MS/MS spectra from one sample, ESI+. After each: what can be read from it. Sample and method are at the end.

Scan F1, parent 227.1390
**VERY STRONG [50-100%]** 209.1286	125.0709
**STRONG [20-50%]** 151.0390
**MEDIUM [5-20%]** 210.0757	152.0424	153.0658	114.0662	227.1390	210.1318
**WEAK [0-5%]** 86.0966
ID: Ion C11H19N2O3+, likely [M+H]+ of C11H18N2O3; structure open. (p = 0.92). tR 1.1 min.
Peak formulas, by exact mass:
  227.1390 = C11H19N2O3+ precursor
  209.1286 = C11H17N2O2+ loss of H2O
  153.0658 = C7H9N2O2+ loss of C4H10O
  125.0709 = C6H9N2O+
  86.0966 = C5H12N+
Ranked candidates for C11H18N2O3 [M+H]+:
  0.08 cyclo(2-Hydroxy-Pro-Leu), CC(C)CC1NC(=O)C2(O)CCCN2C1=O
  0.06 Cyclo-(L-Pro-4-OH-Leu), CC(C)(O)CC1NC(=O)C2CCCN2C1=O
  0.86 something else

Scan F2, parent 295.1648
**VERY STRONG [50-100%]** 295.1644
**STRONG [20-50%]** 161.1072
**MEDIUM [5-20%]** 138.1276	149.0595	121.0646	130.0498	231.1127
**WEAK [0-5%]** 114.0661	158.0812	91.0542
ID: Ion formula C15H23N2O4+; adduct and structure open. (p = 0.93). tR 1.6 min.
Peak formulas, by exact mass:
  295.1644 = C15H23N2O4+ precursor
  231.1127 = C13H15N2O2+ loss of C2H8O2
  161.1072 = C10H13N2+
  158.0812 = C7H12NO3+
  149.0595 = C9H9O2+
  138.1276 = C9H16N+
  130.0498 = C5H8NO3+
  121.0646 = C8H9O+
  91.0542 = C7H7+

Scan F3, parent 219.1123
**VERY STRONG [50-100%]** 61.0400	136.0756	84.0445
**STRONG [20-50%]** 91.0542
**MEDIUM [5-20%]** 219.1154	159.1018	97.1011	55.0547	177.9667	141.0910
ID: Ion C12H15N2O2+, likely [M+H]+ of C12H14N2O2; structure open. Likely class: Benzene and substituted derivatives. (p = 0.82). tR 1.6 min.
Peak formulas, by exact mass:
  219.1154 = C12H15N2O2+ precursor
  141.0910 = C8H13O2+ loss of C4H2N2
  136.0756 = C8H10NO+ loss of C4H5NO
  91.0542 = C7H7+
  84.0445 = C4H6NO+
  55.0547 = C4H7+

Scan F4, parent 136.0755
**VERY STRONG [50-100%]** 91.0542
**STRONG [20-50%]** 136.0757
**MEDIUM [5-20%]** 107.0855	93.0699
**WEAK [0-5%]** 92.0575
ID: Ion formula C8H10NO+; adduct and structure open. (p = 1.00). tR 1.5 min.
Peak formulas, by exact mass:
  136.0757 = C8H10NO+ precursor
  93.0699 = C7H9+ loss of HNCO
  91.0542 = C7H7+ loss of CH3NO

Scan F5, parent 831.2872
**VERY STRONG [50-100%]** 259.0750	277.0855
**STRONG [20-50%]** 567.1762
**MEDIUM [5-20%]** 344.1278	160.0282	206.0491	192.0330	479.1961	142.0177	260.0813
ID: No confident match or formula. tR 1.5 min.

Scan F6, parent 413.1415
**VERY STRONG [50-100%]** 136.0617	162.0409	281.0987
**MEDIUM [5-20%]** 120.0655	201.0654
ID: Neutral formula C15H20N6O8 ([M+H]+); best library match N6-Threonylcarbamoyladenosine, SMILES C1(CO)OC(n2cnc3c(NC(=O)NC(C(=O)O)C(C)O)ncnc32)C(O)C1O. Regioisomers cannot be ruled out by MS2. Compound class: Purine nucleosides. tR 1.6 min.
Peak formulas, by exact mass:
  281.0987 = C10H13N6O4+ (piece *n1cnc2c(NC(=O)NC(C(=O)O)C(C)O)ncnc21)
  162.0409 = C6H4N5O+
  136.0617 = C5H6N5+ protonated adenine
  120.0655 = C4H10NO3+ (piece *NC(C(=O)O)C(C)O)

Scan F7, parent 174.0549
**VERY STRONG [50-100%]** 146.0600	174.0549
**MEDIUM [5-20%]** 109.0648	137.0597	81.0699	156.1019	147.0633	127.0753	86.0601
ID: Ion C10H8NO2+, likely [M+H]+ of C10H7NO2; structure open. (p = 0.98). tR 1.1 min.
Peak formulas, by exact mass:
  174.0549 = C10H8NO2+ precursor
  146.0600 = C9H8NO+ loss of CO
Ranked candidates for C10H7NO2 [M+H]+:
  0.21 2-quinolinecarboxylic acid, O=C(O)c1ccc2ccccc2n1
  0.79 something else

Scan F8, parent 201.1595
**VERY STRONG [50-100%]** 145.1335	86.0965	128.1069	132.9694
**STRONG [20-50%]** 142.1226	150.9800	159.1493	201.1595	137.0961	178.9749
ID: Ion C10H21N2O2+, likely [M+H]+ of C10H20N2O2; structure open. (p = 0.92). tR 1.2 min.
Peak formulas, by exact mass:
  201.1595 = C10H21N2O2+ precursor
  159.1493 = C8H19N2O+ loss of C2H2O
  145.1335 = C7H17N2O+ loss of C3H4O
  142.1226 = C8H16NO+ loss of C2H5NO
  137.0961 = C9H13O+ loss of CH8N2O
  128.1069 = C7H14NO+ loss of C3H7NO
  86.0965 = C5H12N+

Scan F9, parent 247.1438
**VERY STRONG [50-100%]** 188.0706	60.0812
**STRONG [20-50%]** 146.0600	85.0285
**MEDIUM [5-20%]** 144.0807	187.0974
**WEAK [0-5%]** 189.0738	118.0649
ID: Level 2: Hypaphorine | C14H18N2O2 | [M+H]+ | c1ccc2[nH]cc(CC(C(=O)[O-])[N+](C)(C)C)c2c1 Stereochemistry is not determined. Belongs to Carboxylic acids and derivatives. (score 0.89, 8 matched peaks). tR 1.2 min.
Peak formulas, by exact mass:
  188.0706 = C11H10NO2+ loss of C3H9N
  146.0600 = C9H8NO+
  144.0807 = C10H10N+
  118.0649 = C8H8N+ (piece *c1c[nH]c2ccccc12)
  60.0812 = C3H10N+ protonated trimethylamine

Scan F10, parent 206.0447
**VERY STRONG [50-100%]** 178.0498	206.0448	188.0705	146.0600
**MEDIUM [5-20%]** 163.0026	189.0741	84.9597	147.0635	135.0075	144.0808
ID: Ion C10H8NO4+, likely [M+H]+ of C10H7NO4; structure open. (p = 0.97). tR 1.1 min.
Peak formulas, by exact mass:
  206.0448 = C10H8NO4+ precursor
  178.0498 = C9H8NO3+ loss of CO
Ranked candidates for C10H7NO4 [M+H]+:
  0.22 xanthurenic acid, O=C(O)c1cc(O)c2cccc(O)c2n1
  0.04 6-hydroxykynurenic acid, O=C(O)c1cc(=O)c2cc(O)ccc2[nH]1
  0.74 something else

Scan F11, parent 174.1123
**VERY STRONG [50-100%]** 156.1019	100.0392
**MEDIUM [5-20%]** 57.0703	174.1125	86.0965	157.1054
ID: Ion C8H16NO3+, likely [M+H]+ of C8H15NO3; structure open. (p = 0.99). tR 1.4 min.
Peak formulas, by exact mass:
  174.1125 = C8H16NO3+ precursor
  156.1019 = C8H14NO2+ loss of H2O
  100.0392 = C4H6NO2+ loss of C4H10O
  86.0965 = C5H12N+ loss of C3H4O3
  57.0703 = C4H9+
Ranked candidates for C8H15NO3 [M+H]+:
  0.10 4-(butylamino)-4-oxobutanoic acid, CCCCNC(=O)CCC(=O)O
  0.90 something else

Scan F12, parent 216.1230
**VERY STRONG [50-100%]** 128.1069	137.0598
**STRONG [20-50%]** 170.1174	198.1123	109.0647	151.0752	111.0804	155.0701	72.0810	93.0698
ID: Ion C10H18NO4+, likely [M+H]+ of C10H17NO4; structure open. Likely class: Carboxylic acids and derivatives. (p = 0.92). tR 1.2 min.
Peak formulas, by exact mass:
  198.1123 = C10H16NO3+ loss of H2O
  170.1174 = C9H16NO2+ loss of CH2O2
  155.0701 = C8H11O3+ loss of C2H7NO
  151.0752 = C9H11O2+ loss of CH7NO2
  137.0598 = C8H9O2+ loss of C2H9NO2
  128.1069 = C7H14NO+ loss of C3H4O3
  111.0804 = C7H11O+
  109.0647 = C7H9O+
  93.0698 = C7H9+
  72.0810 = C4H10N+

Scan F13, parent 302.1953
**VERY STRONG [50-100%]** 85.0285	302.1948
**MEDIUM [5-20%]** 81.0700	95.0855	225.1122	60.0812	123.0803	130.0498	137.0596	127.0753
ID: acylcarnitine; CAR 8:1;O; C15H27NO5; [M+H]+. Only the carbons, unsaturation and extra oxygens of the chain are known. tR 1.2 min.
Peak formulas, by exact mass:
  302.1948 = C15H28NO5+ precursor
  225.1122 = C12H17O4+ loss of C3H11NO
  137.0596 = C8H9O2+
  130.0498 = C5H8NO3+
  127.0753 = C7H11O2+
  123.0803 = C8H11O+
  95.0855 = C7H11+
  85.0285 = C4H5O2+
  81.0700 = C6H9+
  60.0812 = C3H10N+

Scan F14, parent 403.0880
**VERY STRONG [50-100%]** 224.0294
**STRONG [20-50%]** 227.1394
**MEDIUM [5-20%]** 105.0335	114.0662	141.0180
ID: Unassigned. tR 1.3 min.

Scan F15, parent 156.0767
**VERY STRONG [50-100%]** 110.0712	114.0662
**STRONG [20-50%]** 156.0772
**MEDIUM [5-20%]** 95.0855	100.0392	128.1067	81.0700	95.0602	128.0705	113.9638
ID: Ion C6H10N3O2+, likely [M+H]+ of C6H9N3O2; structure open. (p = 0.99). tR 1.6 min.
Peak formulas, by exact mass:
  156.0772 = C6H10N3O2+ precursor
  114.0662 = C4H8N3O+ loss of C2H2O
  110.0712 = C5H8N3+ loss of CH2O2
  100.0392 = C4H6NO2+ loss of C2H4N2
  95.0602 = C5H7N2+ loss of CH3NO2
Ranked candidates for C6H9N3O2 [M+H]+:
  0.49 histidine, NC(Cc1c[nH]cn1)C(=O)O
  0.51 something else

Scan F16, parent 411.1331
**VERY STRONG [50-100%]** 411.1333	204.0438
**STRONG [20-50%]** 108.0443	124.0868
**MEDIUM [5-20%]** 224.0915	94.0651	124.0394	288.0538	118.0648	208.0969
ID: Ion C17H23N4O6S+, likely [M+H]+ of C17H22N4O6S; structure open. (p = 0.93). tR 1.4 min.
Peak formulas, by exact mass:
  411.1333 = C17H23N4O6S+ precursor
  288.0538 = C11H14NO6S+
  224.0915 = C11H14NO4+
  208.0969 = C11H14NO3+
  124.0868 = C6H10N3+
  124.0394 = C6H6NO2+
  118.0648 = C8H8N+
  108.0443 = C6H6NO+
  94.0651 = C6H8N+
Ranked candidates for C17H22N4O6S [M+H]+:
  0.22 Cc1cc(C)nc(NS(=O)(=O)c2ccc(NC3OCC(O)C(O)C3O)cc2)n1 (in silico)
  0.78 something else

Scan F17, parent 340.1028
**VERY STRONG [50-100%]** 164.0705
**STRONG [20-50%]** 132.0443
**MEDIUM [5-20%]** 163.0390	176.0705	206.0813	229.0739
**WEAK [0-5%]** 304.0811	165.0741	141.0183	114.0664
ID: Ion C15H18NO8+, likely [M+H]+ of C15H17NO8; structure open. (p = 1.00). tR 1.2 min.
Peak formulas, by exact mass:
  304.0811 = C15H14NO6+ loss of 2 H2O
  206.0813 = C11H12NO3+
  176.0705 = C10H10NO2+
  164.0705 = C9H10NO2+
  163.0390 = C9H7O3+
  141.0183 = C6H5O4+
  132.0443 = C8H6NO+

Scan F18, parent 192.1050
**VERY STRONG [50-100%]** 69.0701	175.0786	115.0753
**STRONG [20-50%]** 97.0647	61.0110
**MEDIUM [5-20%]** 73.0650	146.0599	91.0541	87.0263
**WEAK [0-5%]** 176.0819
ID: Ion formula C8H18NO2S+; adduct and structure open. (p = 1.00). tR 1.6 min.
Peak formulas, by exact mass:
  175.0786 = C8H15O2S+ loss of NH3
  115.0753 = C6H11O2+ loss of C2H7NS
  97.0647 = C6H9O+ loss of C2H9NOS
  91.0541 = C7H7+
  87.0263 = C4H7S+
  73.0650 = C4H9O+
  69.0701 = C5H9+
  61.0110 = C2H5S+

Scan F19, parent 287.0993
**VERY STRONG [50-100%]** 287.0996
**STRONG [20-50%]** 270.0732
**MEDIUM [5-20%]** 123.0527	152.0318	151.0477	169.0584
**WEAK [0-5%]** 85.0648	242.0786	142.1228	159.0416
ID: Tentative: Phenylacetylglutamine (C13H16N2O4, [M+Na]+), NC(=O)CCC(NC(=O)Cc1ccccc1)C(=O)O, or a close isomer. Class: Organic acids and derivatives / Carboxylic acids and derivatives. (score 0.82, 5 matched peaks). tR 1.5 min.
Peak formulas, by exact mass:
  287.0996 = C13H16N2NaO4+ precursor
  270.0732 = C13H13NNaO4+ loss of NH3
  169.0584 = C5H10N2NaO3+
  152.0318 = C5H7NNaO3+
  151.0477 = C5H8N2NaO2+
  123.0527 = C4H8N2NaO+

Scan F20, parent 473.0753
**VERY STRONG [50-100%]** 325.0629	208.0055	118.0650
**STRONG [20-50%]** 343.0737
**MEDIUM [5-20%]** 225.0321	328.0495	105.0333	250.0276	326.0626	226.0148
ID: No confident match or formula. tR 1.3 min.

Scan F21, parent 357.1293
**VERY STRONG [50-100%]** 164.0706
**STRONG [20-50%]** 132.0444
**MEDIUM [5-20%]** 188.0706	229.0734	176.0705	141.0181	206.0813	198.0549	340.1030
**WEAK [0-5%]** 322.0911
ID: Ion C15H21N2O8+, likely [M+NH4]+ of C15H17NO8; structure open. (p = 0.99). tR 1.1 min.
Peak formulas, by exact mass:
  340.1030 = C15H18NO8+ loss of NH3
  322.0911 = C15H16NO7+ loss of H2O + NH3
  229.0734 = C13H11NO3+•
  206.0813 = C11H12NO3+
  198.0549 = C12H8NO2+
  188.0706 = C11H10NO2+
  176.0705 = C10H10NO2+
  164.0706 = C9H10NO2+
  141.0181 = C6H5O4+
  132.0444 = C8H6NO+
Ranked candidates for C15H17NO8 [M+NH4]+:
  0.11 6-Hydroxy-5-methoxyindole glucuronide, COc1cc2cc[nH]c2cc1OC1OC(C(=O)O)C(O)C(O)C1O
  0.04 5-Hydroxy-6-methoxyindole glucuronide, COc1cc2[nH]ccc2cc1OC1OC(C(=O)O)C(O)C(O)C1O
  0.85 something else

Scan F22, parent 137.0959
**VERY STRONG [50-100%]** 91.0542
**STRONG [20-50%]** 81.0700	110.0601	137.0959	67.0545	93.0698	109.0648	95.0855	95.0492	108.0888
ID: Ion formula C9H13O+; adduct and structure open. (p = 1.00). tR 1.4 min.
Peak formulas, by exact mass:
  137.0959 = C9H13O+ precursor
  109.0648 = C7H9O+ loss of C2H4
  95.0855 = C7H11+ loss of C2H2O
  95.0492 = C6H7O+ loss of C3H6
  93.0698 = C7H9+ loss of C2H4O
  91.0542 = C7H7+ loss of C2H6O
  81.0700 = C6H9+ loss of C3H4O
  67.0545 = C5H7+ loss of C4H6O

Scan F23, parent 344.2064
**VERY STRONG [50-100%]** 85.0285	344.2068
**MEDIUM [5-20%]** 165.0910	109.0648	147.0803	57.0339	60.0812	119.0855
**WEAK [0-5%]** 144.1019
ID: [M+H]+ of CAR 10:2;O2, C17H29NO6 (rule-based lipid annotation). The places of the oxygens and of any double bond are not determined. tR 1.4 min.
Peak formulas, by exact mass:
  344.2068 = C17H30NO6+ precursor
  165.0910 = C10H13O2+
  147.0803 = C10H11O+
  144.1019 = C7H14NO2+
  119.0855 = C9H11+
  109.0648 = C7H9O+
  85.0285 = C4H5O2+
  60.0812 = C3H10N+
  57.0339 = C3H5O+

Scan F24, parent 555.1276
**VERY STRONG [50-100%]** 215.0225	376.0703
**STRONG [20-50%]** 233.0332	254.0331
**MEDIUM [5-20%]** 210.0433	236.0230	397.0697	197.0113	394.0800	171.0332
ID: Unknown. tR 1.3 min.

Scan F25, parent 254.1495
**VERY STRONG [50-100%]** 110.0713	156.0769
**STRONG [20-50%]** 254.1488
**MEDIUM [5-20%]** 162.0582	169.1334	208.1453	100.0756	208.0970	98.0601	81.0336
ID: [M+H]+ of C12H19N3O3; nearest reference CCCCCC(=O)NC(Cc1c[nH]cn1)C(=O)O, or a close isomer. tR 1.2 min.
Peak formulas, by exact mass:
  254.1488 = C12H20N3O3+ precursor
  208.1453 = C11H18N3O+ loss of CH2O2
  208.0970 = C11H14NO3+ loss of CH6N2
  169.1334 = C9H17N2O+ loss of C3H3NO2
  156.0769 = C6H10N3O2+ loss of C6H10O
  110.0713 = C5H8N3+
  100.0756 = C5H10NO+

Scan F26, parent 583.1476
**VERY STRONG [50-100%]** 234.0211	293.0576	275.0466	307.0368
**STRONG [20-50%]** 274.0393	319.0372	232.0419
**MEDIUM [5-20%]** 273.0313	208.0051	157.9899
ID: Unknown. tR 1.5 min.

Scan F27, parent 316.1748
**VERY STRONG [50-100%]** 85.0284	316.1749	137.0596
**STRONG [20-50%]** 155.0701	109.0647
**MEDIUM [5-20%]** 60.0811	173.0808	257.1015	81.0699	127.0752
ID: [M+H]+ of CAR 8:2;O2, C15H25NO6 (rule-based lipid annotation). Only the carbons, unsaturation and extra oxygens of the chain are known. tR 1.4 min.
Peak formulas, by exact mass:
  316.1749 = C15H26NO6+ precursor
  257.1015 = C12H17O6+ loss of C3H9N
  173.0808 = C8H13O4+
  155.0701 = C8H11O3+
  137.0596 = C8H9O2+
  127.0752 = C7H11O2+
  109.0647 = C7H9O+
  85.0284 = C4H5O2+
  81.0699 = C6H9+
  60.0811 = C3H10N+

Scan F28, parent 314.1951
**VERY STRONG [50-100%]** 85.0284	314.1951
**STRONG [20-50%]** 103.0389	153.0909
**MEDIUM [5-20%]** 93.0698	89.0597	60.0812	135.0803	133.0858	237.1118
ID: Fragments are those of a acylcarnitine. Mass fits CAR 9:2;O, C16H27NO5, as [M+H]+. Only the carbons, unsaturation and extra oxygens of the chain are known. tR 1.5 min.
Peak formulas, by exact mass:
  314.1951 = C16H28NO5+ precursor
  237.1118 = C13H17O4+ loss of C3H11NO
  153.0909 = C9H13O2+
  135.0803 = C9H11O+
  133.0858 = C6H13O3+
  103.0389 = C4H7O3+
  93.0698 = C7H9+
  89.0597 = C4H9O2+
  85.0284 = C4H5O2+
  60.0812 = C3H10N+

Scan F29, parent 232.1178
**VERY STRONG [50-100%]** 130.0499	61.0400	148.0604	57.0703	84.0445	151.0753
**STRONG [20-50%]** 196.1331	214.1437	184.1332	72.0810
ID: Ion C10H18NO5+, likely [M+H]+ of C10H17NO5; structure open. (p = 0.98). tR 1.1 min.
Peak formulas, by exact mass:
  151.0753 = C9H11O2+ loss of CH7NO3
  148.0604 = C5H10NO4+ loss of C5H8O
  130.0499 = C5H8NO3+
  84.0445 = C4H6NO+
  72.0810 = C4H10N+
  57.0703 = C4H9+
Ranked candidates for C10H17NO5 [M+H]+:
  0.19 CC(C)CC(=O)NC(CCC(=O)O)C(=O)O
  0.10 2-(2-methylbutanoylamino)pentanedioic acid, CCC(C)C(=O)NC(CCC(=O)O)C(=O)O
  0.71 something else

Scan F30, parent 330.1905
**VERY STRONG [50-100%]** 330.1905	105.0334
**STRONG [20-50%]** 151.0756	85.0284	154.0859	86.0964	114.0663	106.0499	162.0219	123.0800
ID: [M+H]+ of CAR 9:2;O2, C16H27NO6 (rule-based lipid annotation). tR 1.4 min.
Peak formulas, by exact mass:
  330.1905 = C16H28NO6+ precursor
  154.0859 = C8H12NO2+
  151.0756 = C9H11O2+
  123.0800 = C8H11O+
  106.0499 = C3H8NO3+
  105.0334 = C7H5O+
  86.0964 = C5H12N+
  85.0284 = C4H5O2+

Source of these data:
Sample origin: Homo sapiens
Instrument: Q Exactive
Method: C18 RP-UHPLC, positive mode, Q Exactive
Material: urine
Project: IIN - Seed Urine Data
Keywords: Urine, Diabetes, Human
